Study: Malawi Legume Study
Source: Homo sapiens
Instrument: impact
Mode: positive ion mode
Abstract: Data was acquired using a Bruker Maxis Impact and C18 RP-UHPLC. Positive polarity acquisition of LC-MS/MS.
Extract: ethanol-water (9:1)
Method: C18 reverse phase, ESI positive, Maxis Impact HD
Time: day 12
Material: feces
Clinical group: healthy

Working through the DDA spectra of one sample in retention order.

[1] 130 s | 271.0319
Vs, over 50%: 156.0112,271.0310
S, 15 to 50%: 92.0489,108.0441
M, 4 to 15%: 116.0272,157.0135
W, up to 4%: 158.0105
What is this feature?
[M+H]+, C9H10N4O2S2, Cc1nnc(NS(=O)(=O)c2ccc(N)cc2)s1, sulfamethizole [level 2].
Fragment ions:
  271.0310 precursor
  158.0105 C6H8NS2+
  156.0112 C6H6NO2S+
  116.0272 C3H6N3S+
  108.0441 C6H6NO+
  92.0489 C6H6N+

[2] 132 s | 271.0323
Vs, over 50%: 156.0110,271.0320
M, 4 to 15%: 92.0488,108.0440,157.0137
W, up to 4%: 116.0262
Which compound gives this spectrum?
[M+H]+ of sulfamethizole (C9H10N4O2S2); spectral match. Cc1nnc(NS(=O)(=O)c2ccc(N)cc2)s1.
Fragment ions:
  271.0320 precursor
  156.0110 C6H6NO2S+
  108.0440 C6H6NO+
  92.0488 C6H6N+

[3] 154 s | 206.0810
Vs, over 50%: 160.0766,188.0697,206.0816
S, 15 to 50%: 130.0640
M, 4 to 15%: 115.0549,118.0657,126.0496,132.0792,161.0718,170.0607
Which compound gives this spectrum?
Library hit: Indolelactic acid; C11H11NO3; [M+H]+; c1cccc2c(CC(O)C(=O)O)c[nH]c12.
Fragment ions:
  206.0816 precursor
  188.0697 C11H10NO2+ loss of H2O
  170.0607 C11H8NO+ loss of 2 H2O
  160.0766 C10H10NO+ loss of CH2O2
  130.0640 C9H8N+ indolylmethyl (quinolinium)
  118.0657 C8H8N+ loss of C3H4O3
  115.0549 C9H7+ loss of C2H5NO3

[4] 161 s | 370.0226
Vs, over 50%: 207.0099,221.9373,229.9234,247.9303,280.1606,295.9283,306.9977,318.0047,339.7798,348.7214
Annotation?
Unknown.

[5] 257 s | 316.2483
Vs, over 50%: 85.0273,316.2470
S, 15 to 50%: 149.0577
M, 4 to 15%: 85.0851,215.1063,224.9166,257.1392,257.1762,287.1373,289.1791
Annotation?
The ion is C17H34NO4+. Likely class: Fatty Acyls. Estimated probability 0.99.
Fragment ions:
  316.2470 precursor
  257.1762 C14H25O4+ loss of C3H9N
  85.0273 C4H5O2+

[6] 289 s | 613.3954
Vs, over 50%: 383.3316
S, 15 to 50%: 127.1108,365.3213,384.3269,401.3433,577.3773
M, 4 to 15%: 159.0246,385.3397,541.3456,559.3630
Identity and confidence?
The ion is C33H57O10+. Likely class: Steroids and steroid derivatives. Estimated probability 0.91.
Fragment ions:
  577.3773 C33H53O8+ loss of 2 H2O
  559.3630 C33H51O7+ loss of 3 H2O
  401.3433 C27H45O2+
  383.3316 C27H43O+
  127.1108 C8H15O+
Ranked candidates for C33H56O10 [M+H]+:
  cholestane-3,7,12,25-tetrol-3-glucuronide, CC(CCCC(C)(C)O)C1CCC2C3C(O)CC4CC(OC5OC(C(=O)O)C(O)C(O)C5O)CCC4(C)C3CC(O)C12C (0.15)
  none of these (0.85)

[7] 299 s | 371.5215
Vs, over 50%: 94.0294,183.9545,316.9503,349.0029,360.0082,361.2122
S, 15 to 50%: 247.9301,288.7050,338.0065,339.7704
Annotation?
Unassigned.

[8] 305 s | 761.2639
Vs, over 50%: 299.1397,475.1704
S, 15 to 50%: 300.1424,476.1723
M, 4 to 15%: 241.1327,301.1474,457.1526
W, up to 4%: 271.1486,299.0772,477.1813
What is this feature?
No annotation.

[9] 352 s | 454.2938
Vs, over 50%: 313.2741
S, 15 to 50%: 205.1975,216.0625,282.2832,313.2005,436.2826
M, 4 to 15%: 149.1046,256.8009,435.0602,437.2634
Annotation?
[M+H]+ of LPE 16:0, C21H44NO7P (rule-based lipid annotation).
Fragment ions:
  437.2634 C21H42O7P+ loss of NH3
  436.2826 C21H43NO6P+ loss of H2O
  313.2741 C19H37O3+
  216.0625 C5H15NO6P+

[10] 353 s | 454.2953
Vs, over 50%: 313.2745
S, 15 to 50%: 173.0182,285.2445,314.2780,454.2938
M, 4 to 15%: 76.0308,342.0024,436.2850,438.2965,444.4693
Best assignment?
Level 3: LPE 16:0 | C21H44NO7P | [M+H]+.
Fragment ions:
  454.2938 precursor
  436.2850 C21H43NO6P+ loss of H2O
  313.2745 C19H37O3+

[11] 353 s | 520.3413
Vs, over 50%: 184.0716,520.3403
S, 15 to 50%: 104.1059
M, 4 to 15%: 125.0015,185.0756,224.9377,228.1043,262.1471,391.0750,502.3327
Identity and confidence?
Level 3: LPC 18:2 | C26H50NO7P | [M+H]+.
Fragment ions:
  520.3403 precursor
  502.3327 C26H49NO6P+ loss of H2O
  104.1059 C5H14NO+

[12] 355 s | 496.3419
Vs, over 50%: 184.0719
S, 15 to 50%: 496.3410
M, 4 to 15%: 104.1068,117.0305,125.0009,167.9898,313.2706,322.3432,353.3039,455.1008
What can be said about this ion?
Level 3: LPC 16:0 | C24H50NO7P | [M+H]+.
Fragment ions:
  496.3410 precursor
  353.3039 C22H41O3+
  125.0009 C2H6O4P+
  104.1068 C5H14NO+

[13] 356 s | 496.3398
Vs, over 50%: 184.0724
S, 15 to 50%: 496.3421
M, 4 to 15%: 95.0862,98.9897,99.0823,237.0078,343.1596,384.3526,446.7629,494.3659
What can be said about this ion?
Lipid: LPC 16:0 (C24H50NO7P, [M+H]+).
Fragment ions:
  496.3421 precursor
  184.0724 C5H15NO4P+
  95.0862 C7H11+

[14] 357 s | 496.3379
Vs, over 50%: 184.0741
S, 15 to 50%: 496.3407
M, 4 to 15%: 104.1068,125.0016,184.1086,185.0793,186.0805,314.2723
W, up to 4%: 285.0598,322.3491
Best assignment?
[M+H]+ of LPC 16:0, C24H50NO7P (rule-based lipid annotation).
Fragment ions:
  496.3407 precursor
  184.1086 C6H19NO3P+
  184.0741 C5H15NO4P+
  104.1068 C5H14NO+

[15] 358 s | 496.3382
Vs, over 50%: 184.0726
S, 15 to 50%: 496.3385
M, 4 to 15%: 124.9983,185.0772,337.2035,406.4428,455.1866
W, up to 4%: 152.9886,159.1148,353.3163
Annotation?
The ion is C24H51NO7P+. Likely class: Glycerophospholipids. Estimated probability 0.97.
Fragment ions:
  496.3385 precursor
  184.0726 C5H15NO4P+

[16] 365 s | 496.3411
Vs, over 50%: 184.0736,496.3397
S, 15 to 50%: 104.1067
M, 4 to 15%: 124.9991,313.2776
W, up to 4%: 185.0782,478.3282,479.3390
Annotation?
Level 3: LPC 16:0 | C24H50NO7P | [M+H]+.
Fragment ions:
  496.3397 precursor
  478.3282 C24H49NO6P+ loss of H2O
  184.0736 C5H15NO4P+
  124.9991 C2H6O4P+
  104.1067 C5H14NO+

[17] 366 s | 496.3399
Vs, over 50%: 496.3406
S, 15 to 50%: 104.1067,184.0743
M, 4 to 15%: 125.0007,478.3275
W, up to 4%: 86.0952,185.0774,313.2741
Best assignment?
Fragments are those of a lysophosphatidylcholine. Mass fits LPC 16:0, C24H50NO7P, as [M+H]+.
Fragment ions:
  496.3406 precursor
  478.3275 C24H49NO6P+ loss of H2O
  313.2741 C19H37O3+
  125.0007 C2H6O4P+
  104.1067 C5H14NO+
  86.0952 C5H12N+

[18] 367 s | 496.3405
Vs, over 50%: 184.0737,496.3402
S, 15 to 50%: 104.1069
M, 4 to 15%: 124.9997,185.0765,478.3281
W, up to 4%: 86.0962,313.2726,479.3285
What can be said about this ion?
LPC 16:0, C24H50NO7P, [M+H]+; lysophosphatidylcholine by its class-specific fragments.
Fragment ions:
  496.3402 precursor
  478.3281 C24H49NO6P+ loss of H2O
  313.2726 C19H37O3+
  184.0737 C5H15NO4P+
  124.9997 C2H6O4P+
  104.1069 C5H14NO+

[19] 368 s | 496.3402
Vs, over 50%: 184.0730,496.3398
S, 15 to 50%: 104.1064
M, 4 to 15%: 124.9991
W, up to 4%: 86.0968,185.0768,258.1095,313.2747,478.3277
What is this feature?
Lipid: LPC 16:0 (C24H50NO7P, [M+H]+).
Fragment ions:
  496.3398 precursor
  478.3277 C24H49NO6P+ loss of H2O
  313.2747 C19H37O3+
  184.0730 C5H15NO4P+
  124.9991 C2H6O4P+
  104.1064 C5H14NO+
  86.0968 C5H12N+

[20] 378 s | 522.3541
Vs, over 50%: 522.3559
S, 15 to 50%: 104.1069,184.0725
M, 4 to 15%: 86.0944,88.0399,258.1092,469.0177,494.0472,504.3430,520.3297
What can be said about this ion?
Fragments are those of a lysophosphatidylcholine. Mass fits LPC 18:1, C26H52NO7P, as [M+H]+.
Fragment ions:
  522.3559 precursor
  504.3430 C26H51NO6P+ loss of H2O
  258.1092 C8H21NO6P+
  184.0725 C5H15NO4P+
  104.1069 C5H14NO+
  88.0399 C3H6NO2+
